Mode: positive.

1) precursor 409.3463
s (over 25%): 95.0855 [C7H11+] 107.0855 [C8H11+] 121.1012 [C9H13+] 149.1324 [C11H17+] 177.1637 [C13H21+] 203.1795 [C15H23+] 205.1587 [C14H21O+] 409.3469 [C29H45O+ precursor]
m (5 to 25%): 81.0700 [C6H9+] 83.0855 [C6H11+] 93.0699 [C7H9+] 105.0698 [C8H9+] 109.1010 [C8H13+] 119.0855 [C9H11+] 123.1167 [C9H15+] 133.1013 [C10H13+] 135.1168 [C10H15+] 145.1008 [C11H13+] 147.1169 [C11H15+] 161.1322 [C12H17+] 163.1118 [C11H15O+] 163.1481 [C12H19+] 175.1480 [C13H19+] 187.1477 [C14H19+] 189.1635 [C14H21+] 191.1794 [C14H23+] 201.1638 [C15H21+] 205.1949 [C15H25+] 219.1741 [C15H23O+] 391.3363 [C29H43+ (loss of H2O)]
w (up to 5%): 135.0805 [C9H11O+] 159.1167 [C12H15+] 173.1328 [C13H17+] 177.1277 [C12H17O+] 215.1801 231.1744 [C16H23O+]
Ion formula C29H45O+; adduct and structure open. Class: Prenol lipids. Eluted at 392 s.
Ranked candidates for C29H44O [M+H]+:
  24-Norursa-3,12-dien-11-one, CC1=CCCC2(C)C1CCC1(C)C2C(=O)C=C2C3C(C)C(C)CCC3(C)CCC21C: 0.08
  CC1(C)CCC2=C(C1)C1=CCC3C4(C)CCC(=O)C(C)(C)C4CCC3(C)C1(C)CC2 (in silico): 0.03
  not listed: 0.89

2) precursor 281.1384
s (over 25%): 133.0648 [C9H9O+]
m (5 to 25%): 67.0546 [C5H7+] 81.0701 [C6H9+] 83.0857 [C6H11+] 95.0856 [C7H11+] 109.1010 [C8H13+] 246.2290 264.2406
w (up to 5%): 55.0547 57.0704 [C4H9+] 69.0701 70.0736 71.0857 82.9448 83.0493 84.0889 91.0545 93.0702 96.0888 97.1012 105.0701 107.0855 110.1049 119.0857 121.1011 124.1197 133.1010 134.1045 135.1165 148.1199 190.1680
Ion formula C15H21O5+; adduct and structure open. Eluted at 369 s.

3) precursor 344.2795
s (over 25%): 76.0395 [C2H6NO2+]
m (5 to 25%): 55.0547 [C4H7+] 57.0703 [C4H9+] 69.0701 [C5H9+] 71.0858 [C5H11+] 81.0701 [C6H9+] 85.1012 [C6H13+] 95.0856 [C7H11+] 97.1011 [C7H13+] 103.9916 121.1014 [C9H13+] 135.1167 [C10H15+] 188.9429 266.2862 326.2691 [C19H36NO3+ (loss of H2O)] 335.2232
w (up to 5%): 73.0552 76.0115
Ion formula C19H38NO4+; adduct and structure open. Class: Carboxylic acids and derivatives. Eluted at 410 s.

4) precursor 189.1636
s (over 25%): 189.1636 [C14H21+ precursor]
m (5 to 25%): 95.0855 [C7H11+ (loss of C7H10)] 105.0700 [C8H9+ (loss of C6H12)] 107.0856 [C8H11+ (loss of C6H10)] 119.0855 [C9H11+ (loss of C5H10)] 133.1011 [C10H13+ (loss of C4H8)] 147.1168 [C11H15+ (loss of C3H6)]
w (up to 5%): 55.0546 [C4H7+] 56.9898 65.0920 69.0702 [C5H9+] 81.0701 [C6H9+] 83.0854 [C6H11+] 91.0541 [C7H7+ (loss of C7H14)] 93.0697 [C7H9+ (loss of C7H12)] 109.1014 [C8H13+ (loss of C6H8)] 113.9283 121.1012 [C9H13+ (loss of C5H8)] 131.0853 [C10H11+ (loss of C4H10)] 145.1012 [C11H13+ (loss of C3H8)] 146.1090 160.1243 161.1323 [C12H17+ (loss of C2H4)]
Ion formula C14H21+; adduct and structure open. Eluted at 393 s.

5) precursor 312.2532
s (over 25%): 60.0448 [C2H6NO+] 312.2531 [C18H34NO3+ precursor]
m (5 to 25%): 55.0547 [C4H7+] 69.0702 [C5H9+] 81.0700 [C6H9+] 83.0858 [C6H11+] 95.0855 [C7H11+] 97.1012 [C7H13+] 109.1013 [C8H13+] 133.1012 [C10H13+] 135.1165 [C10H15+] 147.1164 [C11H15+] 200.1644 [C11H22NO2+] 217.1952 [C16H25+ (loss of C2H9NO3)] 235.2057 [C16H27O+ (loss of C2H7NO2)] 252.2316 [C16H30NO+ (loss of C2H4O2)] 270.2433 [C16H32NO2+ (loss of C2H2O)] 294.2427 [C18H32NO2+ (loss of H2O)]
w (up to 5%): 57.0702 [C4H9+] 65.0457 67.0546 [C5H7+] 77.8971 86.0962 [C5H12N+] 93.0694 [C7H9+] 107.0855 [C8H11+] 111.1166 [C8H15+] 119.0854 [C9H11+] 121.1010 [C9H13+] 123.1170 [C9H15+] 137.1326 [C10H17+] 151.1483 [C11H19+] 161.1323 [C12H17+] 182.1541 [C11H20NO+] 201.0934 215.1316 277.8134
Ion formula C18H34NO3+; adduct and structure open. Eluted at 386 s.

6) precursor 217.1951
s (over 25%): 133.1013 [C10H13+ (loss of C6H12)] 161.1325 [C12H17+ (loss of C4H8)] 217.1952 [C16H25+ precursor]
m (5 to 25%): 67.0547 [C5H7+] 69.0702 [C5H9+] 79.0544 [C6H7+] 80.9480 81.0700 [C6H9+] 91.0543 [C7H7+] 93.0700 [C7H9+] 95.0854 [C7H11+] 105.0699 [C8H9+] 107.0858 [C8H11+] 109.1011 [C8H13+] 111.0439 119.0855 [C9H11+ (loss of C7H14)] 121.1014 [C9H13+ (loss of C7H12)] 135.1169 [C10H15+ (loss of C6H10)] 147.1171 [C11H15+ (loss of C5H10)] 149.1323 [C11H17+ (loss of C5H8)] 155.0701 175.1483 [C13H19+ (loss of C3H6)]
w (up to 5%): 55.0548 [C4H7+] 57.0702 [C4H9+] 90.9766 97.1012 [C7H13+] 123.1167 [C9H15+ (loss of C7H10)] 153.9260 156.0866 201.1883
Ion formula C16H25+; adduct and structure open. Eluted at 385 s.

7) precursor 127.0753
s (over 25%): 57.0704 [C4H9+ (loss of C3H2O2)] 71.0130 [C3H3O2+ (loss of C4H8)] 81.0701 [C6H9+ (loss of CH2O2)] 99.0440 [C5H7O2+ (loss of C2H4)] 127.0753 [C7H11O2+ precursor]
m (5 to 25%): 55.0547 [C4H7+ (loss of C3H4O2)] 57.0340 [C3H5O+ (loss of C4H6O)] 57.9353 67.0545 [C5H7+ (loss of C2H4O2)] 68.9973 [C3HO2+ (loss of C4H10)] 79.0542 [C6H7+ (loss of CH4O2)] 84.9598 85.0284 [C4H5O2+ (loss of C3H6)] 85.0649 [C5H9O+ (loss of C2H2O)] 116.9721 118.9677
w (up to 5%): 53.0390 [C4H5+ (loss of C3H6O2)] 61.0532 67.0181 [C4H3O+ (loss of C3H8O)] 67.9351 69.0339 [C4H5O+ (loss of C3H6O)] 71.0495 [C4H7O+ (loss of C3H4O)] 81.0336 [C5H5O+ (loss of C2H6O)] 85.9632 109.0650 [C7H9O+ (loss of H2O)]
Ion formula C7H11O2+; adduct and structure open. Eluted at 366 s.

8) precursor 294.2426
s (over 25%): 55.0183 [C3H3O+] 67.0546 [C5H7+] 97.1012 [C7H13+] 109.1012 [C8H13+] 125.0961 [C8H13O+] 167.1065 [C10H15O2+] 277.2163 [C18H29O2+ (loss of NH3)]
m (5 to 25%): 55.0547 [C4H7+] 57.0703 [C4H9+] 69.0701 [C5H9+] 79.0545 [C6H7+] 81.0335 [C5H5O+] 81.0699 [C6H9+] 83.0859 [C6H11+] 93.0698 [C7H9+] 95.0493 [C6H7O+] 95.0858 [C7H11+] 105.0699 [C8H9+] 107.0857 [C8H11+] 109.0654 [C7H9O+] 119.0858 [C9H11+] 133.1013 [C10H13+] 135.1165 [C10H15+] 137.0961 [C9H13O+] 147.1160 [C11H15+] 150.0997 151.1113 [C10H15O+] 153.1282 [C10H17O+] 161.1327 [C12H17+] 170.1166 [C9H16NO2+] 231.2123 248.2092 249.2214 [C17H29O+ (loss of CH3NO)] 259.2049 [C18H27O+ (loss of H2O + NH3)] 276.2043 294.2443 [C18H32NO2+ precursor]
Ion formula C18H32NO2+; adduct and structure open. Eluted at 378 s.

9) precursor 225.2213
s (over 25%): 57.0704 [C4H9+] 81.0700 [C6H9+] 85.0649 [C5H9O+] 95.0855 [C7H11+]
m (5 to 25%): 55.0547 [C4H7+] 67.0545 [C5H7+] 69.0702 [C5H9+] 71.0858 [C5H11+] 83.0857 [C6H11+] 97.1011 [C7H13+] 99.0804 [C6H11O+] 109.1010 [C8H13+] 113.0959 [C7H13O+] 123.1165 [C9H15+] 137.1326 [C10H17+ (loss of C5H12O)] 151.1479 [C11H19+ (loss of C4H10O)] 207.2105 [C15H27+ (loss of H2O)] 225.2211 [C15H29O+ precursor]
w (up to 5%): 71.0493 [C4H7O+] 85.1012 101.0961 [C6H13O+] 105.0330 111.1168 125.1324 127.1118 165.1642
Ion formula C15H29O+; adduct and structure open. Eluted at 384 s.

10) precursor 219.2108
s (over 25%): 69.0703 [C5H9+] 81.0700 [C6H9+] 93.0700 [C7H9+] 95.0855 [C7H11+] 107.0854 [C8H11+] 109.1012 [C8H13+] 121.1010 [C9H13+ (loss of C7H14)] 135.1168 [C10H15+ (loss of C6H12)] 149.1325 [C11H17+ (loss of C5H10)] 163.1482 [C12H19+ (loss of C4H8)] 219.2104 [C16H27+ precursor]
m (5 to 25%): 55.0550 [C4H7+] 57.0703 [C4H9+] 67.0546 [C5H7+] 71.0857 [C5H11+] 79.0543 [C6H7+] 82.9448 83.0855 [C6H11+] 91.0542 [C7H7+] 97.1012 [C7H13+] 105.0694 [C8H9+] 117.0698 119.0850 [C9H11+] 123.1166 [C9H15+ (loss of C7H12)] 133.1010 [C10H13+ (loss of C6H14)] 137.1322 [C10H17+ (loss of C6H10)] 145.1013 163.0745 177.1633 [C13H21+ (loss of C3H6)]
w (up to 5%): 66.9520 111.1165 [C8H15+]
Ion formula C16H27+; adduct and structure open. Eluted at 370 s.

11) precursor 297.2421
s (over 25%): 71.0858 [C5H11+] 81.0701 [C6H9+] 99.0805 [C6H11O+] 147.1168 [C11H15+] 279.2319 [C18H31O2+ (loss of H2O)] 297.2406 [C18H33O3+ precursor]
m (5 to 25%): 67.0546 [C5H7+] 69.0703 [C5H9+] 79.0543 [C6H7+] 83.0858 [C6H11+] 91.0538 [C7H7+] 93.0700 [C7H9+] 95.0855 [C7H11+] 97.1013 [C7H13+] 105.0699 [C8H9+] 107.0856 [C8H11+] 109.1014 [C8H13+] 119.0855 [C9H11+] 121.1013 [C9H13+] 123.1169 [C9H15+] 127.1118 [C8H15O+] 131.0857 [C10H11+] 135.1167 [C10H15+] 137.1325 [C10H17+] 145.1008 [C11H13+] 149.1325 [C11H17+] 153.1276 [C10H17O+] 161.1329 [C12H17+] 163.1118 [C11H15O+] 163.1483 [C12H19+] 165.1274 [C11H17O+] 167.1428 [C11H19O+] 173.1326 181.1586 [C12H21O+] 243.2108 [C18H27+ (loss of 3 H2O)] 261.2214 [C18H29O+ (loss of 2 H2O)]
Ion formula C18H33O3+; adduct and structure open. Eluted at 406 s.

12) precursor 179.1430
s (over 25%): 67.0546 [C5H7+] 79.0544 [C6H7+] 81.0700 [C6H9+ (loss of C6H10O)] 91.0542 [C7H7+ (loss of C5H12O)] 93.0699 [C7H9+ (loss of C5H10O)] 95.0855 [C7H11+ (loss of C5H8O)] 97.0648 [C6H9O+ (loss of C6H10)] 119.0855 [C9H11+ (loss of C3H8O)] 179.1429 [C12H19O+ precursor]
m (5 to 25%): 55.0548 [C4H7+] 69.0702 [C5H9+] 81.0336 83.0493 [C5H7O+ (loss of C7H12)] 83.0857 [C6H11+ (loss of C6H8O)] 95.0493 [C6H7O+ (loss of C6H12)] 105.0699 [C8H9+ (loss of C4H10O)] 107.0855 [C8H11+ (loss of C4H8O)] 109.0647 [C7H9O+ (loss of C5H10)] 109.1013 [C8H13+ (loss of C4H6O)] 111.0804 [C7H11O+ (loss of C5H8)] 113.0960 121.1012 [C9H13+ (loss of C3H6O)] 133.1012 [C10H13+ (loss of C2H6O)] 135.1169 [C10H15+ (loss of C2H4O)] 161.1325 [C12H17+ (loss of H2O)]
w (up to 5%): 55.0183 [C3H3O+] 57.0339 71.0494 [C4H7O+] 85.0648 [C5H9O+ (loss of C7H10)] 97.1012 [C7H13+ (loss of C5H6O)] 99.0803 [C6H11O+ (loss of C6H8)] 123.0802 [C8H11O+ (loss of C4H8)] 137.0964 [C9H13O+ (loss of C3H6)] 146.9615 155.9747 159.1171
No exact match. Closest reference: FA 18:2 ([M+H-H2O]+ 263.2369), shifted by -84.0939 (-C6H12). (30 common, 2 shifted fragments) Ion formula C12H19O+. The link is tentative. Eluted at 390 s.

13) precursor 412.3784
s (over 25%): 255.2317 [C16H31O2+] 312.2896 [C19H38NO2+] 412.3783 [C25H50NO3+ precursor]
m (5 to 25%): 62.0605 [C2H8NO+] 85.0648 [C5H9O+] 102.0913 [C5H12NO+] 123.1166 [C9H15+] 272.2584 [C16H34NO2+]
w (up to 5%): 57.0704 [C4H9+] 81.0701 [C6H9+] 84.0808 [C5H10N+]
Ion C25H50NO3+, likely [M+H]+ of C25H49NO3; structure open. Class: Fatty Acyls. Eluted at 392 s.
Ranked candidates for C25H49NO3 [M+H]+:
  CCCCCCCCCCCCCC(=O)OCCN1C(C)(C)CC(O)CC1(C)C (in silico): 0.18
  not listed: 0.82

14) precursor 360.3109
s (over 25%): 74.0603 [C3H8NO+] 92.0706 [C3H10NO2+] 342.3000 [C20H40NO3+ (loss of H2O)]
m (5 to 25%): 102.0548 [C4H8NO2+] 324.2898 [C20H38NO2+ (loss of 2 H2O)] 337.2042 360.3112 [C20H42NO4+ precursor]
Ion C20H42NO4+, likely [M+H]+ of C20H41NO4; structure open. Eluted at 403 s.

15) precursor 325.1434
s (over 25%): 167.0855 [C13H11+] 179.0854 [C14H11+] 195.0804 [C14H11O+] 205.0642 [C15H9O+] 223.0753 [C15H11O2+] 233.0597 251.0701 [C16H11O3+ (loss of C4H10O)] 251.1066 [C17H15O2+ (loss of C3H6O2)]
m (5 to 25%): 129.0698 [C10H9+] 178.0776
w (up to 5%): 91.0543 105.0334 [C7H5O+] 145.0287 165.0694 177.0699 194.0723 279.1028
Ion C20H21O4+, likely [M+H]+ of C20H20O4; structure open. Eluted at 384 s.
Ranked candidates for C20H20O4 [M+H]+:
  diethyl (E)-2,3-diphenylbut-2-enedioate, CCOC(=O)C(=C(C(=O)OCC)c1ccccc1)c1ccccc1: 0.34
  not listed: 0.66

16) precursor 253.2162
s (over 25%): 57.0704 [C4H9+] 67.0546 [C5H7+] 69.0702 [C5H9+] 81.0700 [C6H9+] 83.0856 [C6H11+] 85.0649 [C5H9O+] 93.0700 [C7H9+] 95.0855 [C7H11+] 135.1167 [C10H15+] 217.1946 [C16H25+ (loss of 2 H2O)] 253.2162 [C16H29O2+ precursor]
m (5 to 25%): 55.0547 [C4H7+] 71.0494 [C4H7O+] 71.0857 [C5H11+] 79.0545 [C6H7+] 91.0541 [C7H7+] 97.0648 [C6H9O+] 97.1010 [C7H13+] 99.0806 [C6H11O+] 105.0699 [C8H9+] 107.0856 [C8H11+] 109.1011 [C8H13+] 111.0806 [C7H11O+] 111.1167 [C8H15+] 113.0962 [C7H13O+] 119.0856 [C9H11+] 121.1010 [C9H13+] 123.1170 [C9H15+] 133.1012 [C10H13+] 137.1326 [C10H17+] 147.1164 149.1331 [C11H17+] 151.1483 [C11H19+] 161.1322 165.1274 175.1489 [C13H19+ (loss of C3H10O2)]
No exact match. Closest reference: FA 18:1 ([M+H]+ 283.2632), shifted by -30.0470 (-C2H6). 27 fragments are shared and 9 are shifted. Ion C16H29O2+, neutral C16H28O2. The formula is firmer than the structure. Eluted at 384 s.

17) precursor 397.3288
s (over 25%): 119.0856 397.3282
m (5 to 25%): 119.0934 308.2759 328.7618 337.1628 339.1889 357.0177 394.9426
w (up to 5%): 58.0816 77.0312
Unassigned. Eluted at 400 s.

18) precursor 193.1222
s (over 25%): 81.0702 [C6H9+] 95.0855 [C7H11+ (loss of C5H6O2)] 109.1010 [C8H13+ (loss of C4H4O2)] 137.0598 [C8H9O2+ (loss of C4H8)] 193.1220 [C12H17O2+ precursor]
m (5 to 25%): 57.0153 57.0704 [C4H9+] 67.0545 [C5H7+] 105.0699 [C8H9+ (loss of C4H8O2)] 123.1169 [C9H15+ (loss of C3H2O2)] 125.9515 133.1008 [C10H13+ (loss of C2H4O2)] 147.1171 [C11H15+ (loss of CH2O2)] 159.1029 175.1118 [C12H15O+ (loss of H2O)] 175.1483
Ion formula C12H17O2+; adduct and structure open. May be an in-source fragment. Eluted at 382 s.

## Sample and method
Source given for the study: environmental samples
Acquired on: Q Exactive
Study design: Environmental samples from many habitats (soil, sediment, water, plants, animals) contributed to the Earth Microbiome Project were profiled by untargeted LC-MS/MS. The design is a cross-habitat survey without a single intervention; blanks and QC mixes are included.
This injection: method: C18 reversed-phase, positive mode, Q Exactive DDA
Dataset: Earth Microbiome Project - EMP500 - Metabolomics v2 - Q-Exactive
